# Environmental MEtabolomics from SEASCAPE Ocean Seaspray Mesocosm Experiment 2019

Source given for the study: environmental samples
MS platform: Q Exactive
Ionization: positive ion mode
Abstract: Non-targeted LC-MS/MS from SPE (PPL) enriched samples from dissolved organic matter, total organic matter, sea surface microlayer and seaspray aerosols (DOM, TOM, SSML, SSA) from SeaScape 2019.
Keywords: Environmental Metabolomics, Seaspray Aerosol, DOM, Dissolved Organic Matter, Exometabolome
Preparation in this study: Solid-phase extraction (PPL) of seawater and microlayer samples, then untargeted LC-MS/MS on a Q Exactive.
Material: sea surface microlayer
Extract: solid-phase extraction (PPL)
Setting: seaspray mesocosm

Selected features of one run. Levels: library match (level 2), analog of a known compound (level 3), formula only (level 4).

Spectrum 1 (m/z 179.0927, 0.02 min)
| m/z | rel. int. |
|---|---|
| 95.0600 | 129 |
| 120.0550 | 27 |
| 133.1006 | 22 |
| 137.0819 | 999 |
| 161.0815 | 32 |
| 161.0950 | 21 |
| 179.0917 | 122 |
Fragments: 137.0819 C6H9N4+, 95.0600 C5H7N2+. Composition C8H11N4O+; not identified further.

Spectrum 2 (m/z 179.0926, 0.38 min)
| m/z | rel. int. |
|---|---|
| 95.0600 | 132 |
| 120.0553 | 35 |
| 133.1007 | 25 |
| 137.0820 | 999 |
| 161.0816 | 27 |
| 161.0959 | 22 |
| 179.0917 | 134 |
Fragments: 137.0820 C6H9N4+, 95.0600 C5H7N2+. Composition C8H11N4O+; not identified further.

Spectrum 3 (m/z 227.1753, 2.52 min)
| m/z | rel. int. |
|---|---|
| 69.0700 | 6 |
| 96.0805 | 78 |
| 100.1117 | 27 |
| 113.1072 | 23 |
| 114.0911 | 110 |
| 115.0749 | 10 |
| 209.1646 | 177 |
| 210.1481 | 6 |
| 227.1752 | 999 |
Composition C12H23N2O2+; not identified further.

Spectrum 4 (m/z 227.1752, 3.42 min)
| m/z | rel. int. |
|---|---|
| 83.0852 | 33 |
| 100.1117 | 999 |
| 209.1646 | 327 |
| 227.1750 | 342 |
Composition C12H23N2O2+; not identified further.

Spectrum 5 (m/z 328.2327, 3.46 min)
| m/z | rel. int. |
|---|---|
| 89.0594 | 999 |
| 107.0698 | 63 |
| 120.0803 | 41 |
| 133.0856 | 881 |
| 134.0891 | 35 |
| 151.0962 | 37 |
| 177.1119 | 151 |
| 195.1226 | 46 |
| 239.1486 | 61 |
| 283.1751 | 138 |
Main product ions: 177.1119 C8H17O4+, 133.0856 C6H13O3+, 89.0594 C4H9O2+. Ion C14H34NO7+, likely [M+NH4]+ of C14H30O7; structure open. Likely class: Organooxygen compounds.
Chance of each structure for C14H30O7 [M+NH4]+: CCOCCOCCOCCOCCOCCOCCO, p=0.48; CCC(O)COCCOCCOCCOCCOCCO, p=0.03; not listed, p=0.49

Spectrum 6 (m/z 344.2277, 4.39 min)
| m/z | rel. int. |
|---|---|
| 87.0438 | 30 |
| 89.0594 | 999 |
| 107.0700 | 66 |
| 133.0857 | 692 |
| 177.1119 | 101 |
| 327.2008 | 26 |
Best structure, with high confidence: heptaethylene glycol, OCCOCCOCCOCCOCCOCCOCCO (C14H30O8, [M+NH4]+).
Chance of each structure for C14H30O8 [M+NH4]+: heptaethylene glycol, OCCOCCOCCOCCOCCOCCOCCO, p=0.96; not listed, p=0.04

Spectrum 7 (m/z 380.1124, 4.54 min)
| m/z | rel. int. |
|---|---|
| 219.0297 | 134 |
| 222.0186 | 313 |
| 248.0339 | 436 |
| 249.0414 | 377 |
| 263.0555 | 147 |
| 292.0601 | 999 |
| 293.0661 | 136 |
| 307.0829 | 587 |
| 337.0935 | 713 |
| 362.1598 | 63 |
Not annotated.

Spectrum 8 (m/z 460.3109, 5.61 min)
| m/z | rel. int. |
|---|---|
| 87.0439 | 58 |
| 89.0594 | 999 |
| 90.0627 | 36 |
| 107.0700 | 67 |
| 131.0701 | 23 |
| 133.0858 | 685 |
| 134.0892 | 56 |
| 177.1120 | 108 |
Ion C20H46NO10+, likely [M+NH4]+ of C20H42O10; structure open.
Chance of each structure for C20H42O10 [M+NH4]+: OCCOCCOCCOCCOCCCCOCCOCCOCCOCCO, p=0.48; PEG-10EO, CCOCCOCCOCCOCCOCCOCCOCCOCCOCCO, p=0.08; not listed, p=0.44

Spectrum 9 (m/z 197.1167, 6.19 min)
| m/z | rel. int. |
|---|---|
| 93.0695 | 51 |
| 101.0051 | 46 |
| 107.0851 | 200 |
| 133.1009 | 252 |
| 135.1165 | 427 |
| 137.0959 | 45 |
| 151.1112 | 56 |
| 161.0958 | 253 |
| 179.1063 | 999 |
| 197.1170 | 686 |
The precursor loses H2O (water) to 179.1063, H4O2 (two waters) to 161.0958. Level 2: Loliolide | C11H16O3 | [M+H]+ | CC1(C)CC(O)CC2(C)OC(=O)C=C12

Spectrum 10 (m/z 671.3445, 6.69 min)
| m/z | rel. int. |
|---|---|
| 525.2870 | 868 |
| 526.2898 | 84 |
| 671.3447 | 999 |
No annotation.

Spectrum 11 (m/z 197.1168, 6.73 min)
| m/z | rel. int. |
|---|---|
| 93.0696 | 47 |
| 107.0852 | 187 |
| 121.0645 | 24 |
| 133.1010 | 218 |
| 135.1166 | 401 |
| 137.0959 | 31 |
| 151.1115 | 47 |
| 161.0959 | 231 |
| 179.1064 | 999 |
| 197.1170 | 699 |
C11H16O3, seen as [M+H]+. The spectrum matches Loliolide, CC1(C)CC(O)CC2(C)OC(=O)C=C12 (MSI level 2).

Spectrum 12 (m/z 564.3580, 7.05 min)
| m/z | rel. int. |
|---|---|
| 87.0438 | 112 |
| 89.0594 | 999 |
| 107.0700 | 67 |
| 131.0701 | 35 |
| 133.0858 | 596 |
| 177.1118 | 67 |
[M+NH4]+ of C24H50O13. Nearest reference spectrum dodecaethylene glycol, OCCOCCOCCOCCOCCOCCOCCOCCOCCOCCOCCOCCO; the fit is partial, so an isomer is as likely.

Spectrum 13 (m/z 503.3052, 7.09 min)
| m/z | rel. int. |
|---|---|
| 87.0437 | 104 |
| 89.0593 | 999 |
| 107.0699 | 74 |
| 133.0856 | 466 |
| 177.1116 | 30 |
Main product ions: 177.1116 C8H17O4+, 133.0856 C6H13O3+, 107.0699 C4H11O3+, 89.0593 C4H9O2+, 87.0437 C4H7O2+. C22H46O12, seen as [M+H]+. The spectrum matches undecaethylene glycol, OCCOCCOCCOCCOCCOCCOCCOCCOCCOCCOCCO (MSI level 2).

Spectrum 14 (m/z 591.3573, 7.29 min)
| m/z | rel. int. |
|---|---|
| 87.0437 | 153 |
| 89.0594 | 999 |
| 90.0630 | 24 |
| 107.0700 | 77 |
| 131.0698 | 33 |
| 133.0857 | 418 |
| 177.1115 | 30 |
Fragments: 177.1115 C8H17O4+, 133.0857 C6H13O3+, 131.0698 C6H11O3+, 89.0594 C4H9O2+, 87.0437 C4H7O2+. C26H54O14, [M+H]+: HO-PEG13-OH or an isomer (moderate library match). OCCOCCOCCOCCOCCOCCOCCOCCOCCOCCOCCOCCOCCO

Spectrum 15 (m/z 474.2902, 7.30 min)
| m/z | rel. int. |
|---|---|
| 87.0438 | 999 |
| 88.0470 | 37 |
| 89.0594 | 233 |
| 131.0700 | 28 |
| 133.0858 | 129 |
Ion C20H44NO11+, likely [M+NH4]+ of C20H40O11; structure open. Likely class: Organooxygen compounds.
Chance of each structure for C20H40O11 [M+NH4]+: CC(=O)OCCOCCOCCOCCOCCOCCOCCOCCOCCO (in silico), p=0.23; not listed, p=0.77

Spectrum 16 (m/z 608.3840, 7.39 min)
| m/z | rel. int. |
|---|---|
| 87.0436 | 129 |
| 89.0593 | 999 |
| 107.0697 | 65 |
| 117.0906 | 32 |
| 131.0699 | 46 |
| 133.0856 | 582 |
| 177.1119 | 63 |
Fragment formulas: 177.1119 C8H17O4+, 133.0856 C6H13O3+, 117.0906 C6H13O2+, 89.0593 C4H9O2+, 87.0436 C4H7O2+. Formula C26H54O14, ion [M+NH4]+. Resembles HO-PEG13-OH (OCCOCCOCCOCCOCCOCCOCCOCCOCCOCCOCCOCCOCCO) but not peak for peak; possibly an isomer.

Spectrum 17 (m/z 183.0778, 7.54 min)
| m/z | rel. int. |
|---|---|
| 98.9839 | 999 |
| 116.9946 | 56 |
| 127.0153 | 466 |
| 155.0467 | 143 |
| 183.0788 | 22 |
Assigned ions: 155.0467 C4H12O4P+, 127.0153 C2H8O4P+, 98.9839 H4O4P+. Best structure, with high confidence: Triethyl phosphate, CCOP(=O)(OCC)OCC (C6H15O4P, [M+H]+).
Chance of each structure for C6H15O4P [M+H]+: Triethyl phosphate, CCOP(=O)(OCC)OCC, p=0.98; not listed, p=0.02

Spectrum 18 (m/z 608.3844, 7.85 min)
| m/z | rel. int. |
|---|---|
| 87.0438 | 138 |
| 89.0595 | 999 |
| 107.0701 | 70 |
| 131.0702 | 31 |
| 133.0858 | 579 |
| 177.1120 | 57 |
Formula C26H54O14, ion [M+NH4]+. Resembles HO-PEG13-OH (OCCOCCOCCOCCOCCOCCOCCOCCOCCOCCOCCOCCOCCO) but not peak for peak; possibly an isomer.

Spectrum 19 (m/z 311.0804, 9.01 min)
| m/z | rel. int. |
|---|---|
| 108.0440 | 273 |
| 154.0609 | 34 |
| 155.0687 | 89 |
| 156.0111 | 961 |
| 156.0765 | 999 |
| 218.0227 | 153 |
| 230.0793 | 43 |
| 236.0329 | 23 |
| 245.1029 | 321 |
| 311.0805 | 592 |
Main product ions: 245.1029 C12H13N4O2+, 156.0765 C6H10N3O2+, 156.0111 C6H6NO2S+, 108.0440 C6H6NO+. Level 2: Sulfadimethoxine | C12H14N4O4S | [M+H]+ | COc1cc(NS(=O)(=O)c2ccc(N)cc2)nc(OC)n1

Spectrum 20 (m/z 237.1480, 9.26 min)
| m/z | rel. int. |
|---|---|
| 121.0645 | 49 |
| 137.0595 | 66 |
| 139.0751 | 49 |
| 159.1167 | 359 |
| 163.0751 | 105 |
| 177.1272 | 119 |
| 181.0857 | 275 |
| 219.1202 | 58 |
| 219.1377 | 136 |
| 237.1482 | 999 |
Composition C14H21O3+; not identified further.

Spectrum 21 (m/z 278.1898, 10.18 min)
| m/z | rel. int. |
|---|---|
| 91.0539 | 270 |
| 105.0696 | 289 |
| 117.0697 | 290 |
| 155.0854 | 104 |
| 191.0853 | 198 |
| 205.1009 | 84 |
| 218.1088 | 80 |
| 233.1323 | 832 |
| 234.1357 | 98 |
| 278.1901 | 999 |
Main product ions: 233.1323 C18H17+, 191.0853 C15H11+, 155.0854 C12H11+, 117.0697 C9H9+, 105.0696 C8H9+, 91.0539 C7H7+. Neutral formula C20H23N ([M+H]+); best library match Amitriptyline, SMILES CN(C)CCC=C1c2ccccc2CCc2ccccc21.

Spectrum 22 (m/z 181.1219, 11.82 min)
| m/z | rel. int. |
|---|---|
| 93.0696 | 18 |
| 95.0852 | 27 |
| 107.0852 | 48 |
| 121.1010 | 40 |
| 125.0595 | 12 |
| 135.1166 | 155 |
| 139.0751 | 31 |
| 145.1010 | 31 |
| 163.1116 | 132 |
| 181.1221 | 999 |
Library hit: Dihydroactinidiolide; C11H16O2; [M+H]+; CC1(C)CCCC2(C)OC(=O)C=C12.

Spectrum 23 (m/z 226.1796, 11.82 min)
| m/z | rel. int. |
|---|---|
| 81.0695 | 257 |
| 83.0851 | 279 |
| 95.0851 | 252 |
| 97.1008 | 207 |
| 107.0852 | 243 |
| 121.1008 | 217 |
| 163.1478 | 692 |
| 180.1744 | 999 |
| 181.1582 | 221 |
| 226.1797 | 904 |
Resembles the [M+H-H2O]+ spectrum of Brassylic acid (O=C(O)CCCCCCCCCCCC(=O)O, m/z 227.1642); the precursor differs by +HN -O. Ion formula C13H24NO2+. The formula is firmer than the structure.

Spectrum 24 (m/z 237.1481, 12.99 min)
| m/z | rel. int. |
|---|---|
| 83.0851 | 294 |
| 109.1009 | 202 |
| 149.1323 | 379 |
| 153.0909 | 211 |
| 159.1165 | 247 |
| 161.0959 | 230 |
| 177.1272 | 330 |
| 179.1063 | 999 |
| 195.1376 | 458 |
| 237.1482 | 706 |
Peaks explained: 195.1376 C12H19O2+, 179.1063 C11H15O2+, 177.1272 C12H17O+, 149.1323 C11H17+. Composition C14H21O3+; not identified further.

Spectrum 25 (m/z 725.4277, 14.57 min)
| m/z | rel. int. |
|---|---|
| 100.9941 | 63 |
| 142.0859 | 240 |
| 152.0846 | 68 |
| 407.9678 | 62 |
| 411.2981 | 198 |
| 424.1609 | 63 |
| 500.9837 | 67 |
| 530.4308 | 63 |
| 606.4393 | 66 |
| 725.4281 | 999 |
Unassigned.

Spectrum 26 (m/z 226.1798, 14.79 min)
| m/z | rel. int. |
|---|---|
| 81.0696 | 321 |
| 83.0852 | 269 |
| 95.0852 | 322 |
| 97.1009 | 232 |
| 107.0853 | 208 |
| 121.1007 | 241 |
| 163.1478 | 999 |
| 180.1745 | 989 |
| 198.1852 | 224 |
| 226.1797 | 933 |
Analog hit: Brassylic acid | O=C(O)CCCCCCCCCCCC(=O)O | [M+H-H2O]+ | delta -0.9840 | +HN -O. Ion formula C13H24NO2+. The scaffold is a hypothesis.

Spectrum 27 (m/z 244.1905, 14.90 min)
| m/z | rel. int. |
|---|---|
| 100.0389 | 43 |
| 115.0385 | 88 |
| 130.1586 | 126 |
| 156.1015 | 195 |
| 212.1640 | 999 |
Assigned ions: 212.1640 C12H22NO2+, 156.1015 C8H14NO2+. Ion C13H26NO3+, likely [M+H]+ of C13H25NO3; structure open. Likely class: Fatty Acyls.
Chance of each structure for C13H25NO3 [M+H]+: methyl 4-[bis(2-methylpropyl)amino]-4-oxobutanoate, COC(=O)CCC(=O)N(CC(C)C)CC(C)C, p=0.24; CCCCN(CCCC)C(=O)CCC(=O)OC (in silico), p=0.15; not listed, p=0.61

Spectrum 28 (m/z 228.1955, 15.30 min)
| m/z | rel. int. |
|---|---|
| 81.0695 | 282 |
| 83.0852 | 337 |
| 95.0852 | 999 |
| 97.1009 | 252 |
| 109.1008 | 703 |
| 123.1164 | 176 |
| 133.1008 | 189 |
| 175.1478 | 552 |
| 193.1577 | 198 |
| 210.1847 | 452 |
Composition C13H26NO2+; not identified further.

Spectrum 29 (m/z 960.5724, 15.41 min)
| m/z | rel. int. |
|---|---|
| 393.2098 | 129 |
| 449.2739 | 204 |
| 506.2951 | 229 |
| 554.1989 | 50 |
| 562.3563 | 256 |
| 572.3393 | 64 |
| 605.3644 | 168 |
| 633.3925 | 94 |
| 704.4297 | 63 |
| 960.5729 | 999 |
No annotation.

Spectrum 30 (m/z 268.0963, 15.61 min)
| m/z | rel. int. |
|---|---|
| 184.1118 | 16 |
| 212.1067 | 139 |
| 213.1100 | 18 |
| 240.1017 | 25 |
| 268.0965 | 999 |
Fragments: 240.1017 C15H14NO2+, 212.1067 C14H14NO+. Composition C16H14NO3+; not identified further.
Chance of each structure for C16H15NO4 [M+H-H2O]+: Coumarin 343, O=C(O)c1cc2cc3c4c(c2oc1=O)CCCN4CCC3, p=0.30; not listed, p=0.70

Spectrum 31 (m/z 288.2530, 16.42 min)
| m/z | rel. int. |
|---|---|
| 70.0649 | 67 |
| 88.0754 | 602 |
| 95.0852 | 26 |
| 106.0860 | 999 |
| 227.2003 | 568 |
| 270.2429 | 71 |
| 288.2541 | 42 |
Neutral formula C16H33NO3 ([M+H]+); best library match Lauryl diethanolamide, SMILES O=C(CCCCCCCCCCC)N(CCO)CCO. Chain isomers are possible.

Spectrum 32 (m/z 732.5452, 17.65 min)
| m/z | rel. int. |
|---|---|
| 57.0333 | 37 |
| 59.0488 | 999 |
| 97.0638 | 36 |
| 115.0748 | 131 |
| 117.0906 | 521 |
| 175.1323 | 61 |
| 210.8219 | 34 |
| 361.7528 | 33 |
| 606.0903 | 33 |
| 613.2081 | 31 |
Best structure, with high confidence: PPG (12), CC(O)COC(C)COC(C)COC(C)COC(C)COC(C)COC(C)COC(C)COC(C)COC(C)COC(C)COC(C)CO (C36H74O13, [M+NH4]+).
Chance of each structure for C36H74O13 [M+NH4]+: PPG (12), CC(O)COC(C)COC(C)COC(C)COC(C)COC(C)COC(C)COC(C)COC(C)COC(C)COC(C)COC(C)CO, p=0.93; not listed, p=0.07

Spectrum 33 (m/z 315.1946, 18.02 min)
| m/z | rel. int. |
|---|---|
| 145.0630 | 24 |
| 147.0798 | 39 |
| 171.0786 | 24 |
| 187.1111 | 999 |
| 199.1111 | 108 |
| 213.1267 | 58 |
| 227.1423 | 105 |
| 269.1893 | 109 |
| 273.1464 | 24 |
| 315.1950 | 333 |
Assigned ions: 269.1893 C19H25O+, 187.1111 C13H15O+. [M+H]+ of 1,4a-dimethyl-9-oxo-7-propan-2-yl-3,4,10,10a-tetrahydro-2H-phenanthrene-1-carboxylic acid (C20H26O3); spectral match. CC(C)c1ccc2c(c1)C(=O)CC1C(C)(C(=O)O)CCCC21C

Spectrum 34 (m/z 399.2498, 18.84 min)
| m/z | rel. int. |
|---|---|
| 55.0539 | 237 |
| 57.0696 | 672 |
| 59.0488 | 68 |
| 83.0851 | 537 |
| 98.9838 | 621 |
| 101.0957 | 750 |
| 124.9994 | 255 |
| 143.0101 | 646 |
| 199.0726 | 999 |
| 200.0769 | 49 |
Assigned ions: 199.0726 C6H16O5P+, 143.0101 C2H8O5P+, 101.0957 C6H13O+, 57.0696 C4H9+. C18H39O7P, seen as [M+H]+. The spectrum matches Tri(butoxyethyl)phosphate, CCCCOCCOP(=O)(OCCOCCCC)OCCOCCCC (MSI level 2).

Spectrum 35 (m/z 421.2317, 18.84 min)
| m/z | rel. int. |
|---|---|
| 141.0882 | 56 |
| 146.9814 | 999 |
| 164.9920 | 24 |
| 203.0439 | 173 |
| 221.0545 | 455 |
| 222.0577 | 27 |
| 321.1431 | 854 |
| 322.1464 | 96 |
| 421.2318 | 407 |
Ion C18H39NaO7P+, likely [M+Na]+ of C18H39O7P; structure open. Likely class: Organic phosphoric acids and derivatives.
Chance of each structure for C18H39O7P [M+Na]+: Tri(butoxyethyl)phosphate, CCCCOCCOP(=O)(OCCOCCCC)OCCOCCCC, p=0.17; not listed, p=0.83

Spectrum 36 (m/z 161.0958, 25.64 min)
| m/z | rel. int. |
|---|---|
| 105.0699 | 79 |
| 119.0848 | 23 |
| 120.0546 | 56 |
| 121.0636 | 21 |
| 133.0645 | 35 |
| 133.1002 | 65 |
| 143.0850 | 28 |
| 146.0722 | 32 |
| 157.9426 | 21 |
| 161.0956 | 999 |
Peaks explained: 133.1002 C10H13+, 105.0699 C8H9+. Composition C11H13O+; not identified further. May be an in-source fragment.

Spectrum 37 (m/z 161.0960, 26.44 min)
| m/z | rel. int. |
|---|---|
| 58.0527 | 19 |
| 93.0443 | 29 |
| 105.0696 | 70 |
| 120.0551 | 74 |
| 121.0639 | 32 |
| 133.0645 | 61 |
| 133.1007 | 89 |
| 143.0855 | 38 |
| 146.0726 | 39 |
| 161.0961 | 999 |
Composition C11H13O+; not identified further.
